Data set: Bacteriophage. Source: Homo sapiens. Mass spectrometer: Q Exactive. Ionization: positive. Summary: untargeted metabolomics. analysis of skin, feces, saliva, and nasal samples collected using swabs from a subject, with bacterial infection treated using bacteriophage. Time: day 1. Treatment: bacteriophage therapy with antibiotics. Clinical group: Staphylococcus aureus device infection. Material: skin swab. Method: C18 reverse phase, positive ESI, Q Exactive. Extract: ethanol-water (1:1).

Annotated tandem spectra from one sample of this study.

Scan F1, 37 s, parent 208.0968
strong (>30%): 122.0966 [C8H12N+ (C3H2O3 lost)] 134.0965 [C9H12N+ (C2H2O3 lost)] 162.0915 [C10H12NO+ (CH2O2 lost)]
medium (5-30%): 87.0441 [C4H7O2+] 105.0699 [C8H9+] 131.0495 [C9H7O+ (C2H7NO2 lost)] 144.0808 [C10H10N+ (CH2O2 + H2O lost)] 149.0602 [C9H9O2+ (C2H5NO lost)] 184.9698 208.0966 [C11H14NO3+ precursor]
Interpretation: Ion C11H14NO3+, likely [M+H]+ of C11H13NO3; structure open. Likely class: Carboxylic acids and derivatives.

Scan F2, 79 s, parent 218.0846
strong (>30%): 87.0265 [C4H7S+] 95.0856 [C7H11+] 129.0733 [C7H13S+ (C2H3NO3 lost)] 218.0850 [C9H16NO3S+ precursor]
medium (5-30%): 55.0548 [C4H7+] 81.0701 [C6H9+] 115.0573 [C6H11S+] 120.0813 [C8H10N+ (CH6O3S lost)] 123.0804 [C8H11O+ (CH5NO2S lost)] 194.9440
Interpretation: The ion is C9H16NO3S+.

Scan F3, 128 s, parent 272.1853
strong (>30%): 58.0656 [C3H8N+] 272.1858 [C14H26NO4+ precursor]
medium (5-30%): 81.0699 [C6H9+] 84.0807 [C5H10N+] 115.0387 [C5H7O3+] 123.1168 [C9H15+] 140.1433 [C9H18N+] 156.0112
weak (<5%): 109.0481 237.1097
Interpretation: Ion C14H26NO4+, likely [M+H]+ of C14H25NO4; structure open. Likely class: Fatty Acyls.
Ranked candidates for C14H25NO4 [M+H]+: COC(=O)CCC(=O)OC1CC(C)(C)NC(C)(C)C1 0.25; CC1(C)CC(OC(=O)CCCC(=O)O)CC(C)(C)N1 0.23; CC(CC(=O)OC1CC(C)(C)NC(C)(C)C1)C(=O)O 0.04; none of these 0.48

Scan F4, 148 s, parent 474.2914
strong (>30%): 87.0442 [C4H7O2+] 89.0599 [C4H9O2+] 103.0391 [C4H7O3+] 133.0859 [C6H13O3+]
medium (5-30%): 131.0703 [C6H11O3+] 147.0655 [C6H11O4+] 177.1125 [C8H17O4+] 191.0915 [C8H15O5+] 429.2307 430.9143
Interpretation: Ion C20H44NO11+, likely [M+NH4]+ of C20H40O11; structure open.
Ranked candidates for C20H40O11 [M+NH4]+: CCOC(=O)COCCOCCOCCOCCOCCOCCOCCOCCO (in silico) 0.19; none of these 0.81

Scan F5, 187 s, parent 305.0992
strong (>30%): 157.0836 [C6H14NaO3+] 305.0996 [C14H18NaO6+ precursor]
medium (5-30%): 95.0487 [C6H7O+] 189.0160 [C8H6NaO4+] 287.1641
weak (<5%): 135.0805 [C9H11O+] 139.0733 [C6H12NaO2+] 143.0858 [C11H11+] 147.0809 [C10H11O+] 149.0954 [C10H13O+]
Interpretation: Ion C14H18NaO6+, likely [M+Na]+ of C14H18O6; structure open.

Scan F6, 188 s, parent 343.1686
strong (>30%): 343.1688 [C16H27N2O4S+ precursor]
medium (5-30%): 113.0168 [C4H5N2S+] 181.0495 [C9H9O4+] 211.0900 [C10H15N2OS+] 297.1632 [C15H25N2O2S+ (CH2O2 lost)] 325.1581 [C16H25N2O3S+ (H2O lost)]
weak (<5%): 85.0285 [C4H5O2+] 140.0466 229.1007 [C10H17N2O2S+] 279.1520 [C15H23N2OS+ (CH2O2 + H2O lost)]
Interpretation: Tentative composition C16H27N2O4S+.

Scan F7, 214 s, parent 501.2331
strong (>30%): 69.0339 [C4H5O+]
medium (5-30%): 81.0338 [C5H5O+] 91.0543 [C7H7+] 107.0491 [C7H7O+] 117.0701 [C9H9+] 119.0858 [C9H11+] 121.0650 [C8H9O+] 129.0546 [C6H9O3+] 183.1167 [C14H15+] 201.1275 [C14H17O+]
Interpretation: Formula C24H36O11 ([M+H]+), rings plus double bonds: 7. No structure assigned.

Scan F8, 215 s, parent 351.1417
strong (>30%): 291.1204 [C14H20NaO5+ (C2H4O2 lost)] 351.1432 [C16H24NaO7+ precursor]
medium (5-30%): 107.0855 [C8H11+] 131.0856 [C10H11+] 149.0963 [C10H13O+] 209.1177 [C12H17O3+] 333.2026
weak (<5%): 125.0958 [C8H13O+] 231.0998 [C12H16NaO3+] 293.1751
Interpretation: Ion C16H24NaO7+, likely [M+Na]+ of C16H24O7; structure open.

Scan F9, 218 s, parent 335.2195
strong (>30%): 277.1776 [C15H26NaO3+ (C3H6O lost)] 335.2201 [C18H32NaO4+ precursor]
medium (5-30%): 317.2090 [C18H30NaO3+ (H2O lost)]
weak (<5%): 81.0701 [C6H9+] 95.0490 [C6H7O+] 109.0649 [C7H9O+] 123.0804 [C8H11O+] 125.0960 [C8H13O+] 149.0592 [C9H9O2+] 317.1748
Interpretation: Ion C18H32NaO4+, likely [M+Na]+ of C18H32O4; structure open.

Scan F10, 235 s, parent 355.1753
strong (>30%): 95.0491 [C6H7O+] 105.0699 [C8H9+] 117.0700 [C9H9+] 131.0859 [C10H11+] 133.1010 [C10H13+] 157.1008 [C12H13+] 163.0753 [C10H11O2+] 175.1119 [C12H15O+] 235.1325 [C14H19O3+]
medium (5-30%): 355.1700
Interpretation: Ion C18H27O7+, likely [M+H]+ of C18H26O7; structure open.

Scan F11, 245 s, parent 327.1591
strong (>30%): 167.0854 [C13H11+] 211.0753 [C14H11O2+] 239.0704 [C15H11O3+ (C5H12O lost)] 283.0967 [C17H15O4+ (C3H8 lost)]
medium (5-30%): 71.0859 [C5H11+] 83.0857 [C6H11+] 99.0804 [C6H11O+] 193.0640 [C14H9O+] 291.1949 327.1613 [C20H23O4+ precursor]
Interpretation: Ion C20H23O4+, likely [M+H]+ of C20H22O4; structure open.

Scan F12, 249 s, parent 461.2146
strong (>30%): 233.0787 [C11H14NaO4+] 461.2122 [C23H34NaO8+ precursor]
weak (<5%): 93.0699 105.0334 [C7H5O+] 145.1017 155.8154
Interpretation: The ion is C23H34NaO8+.
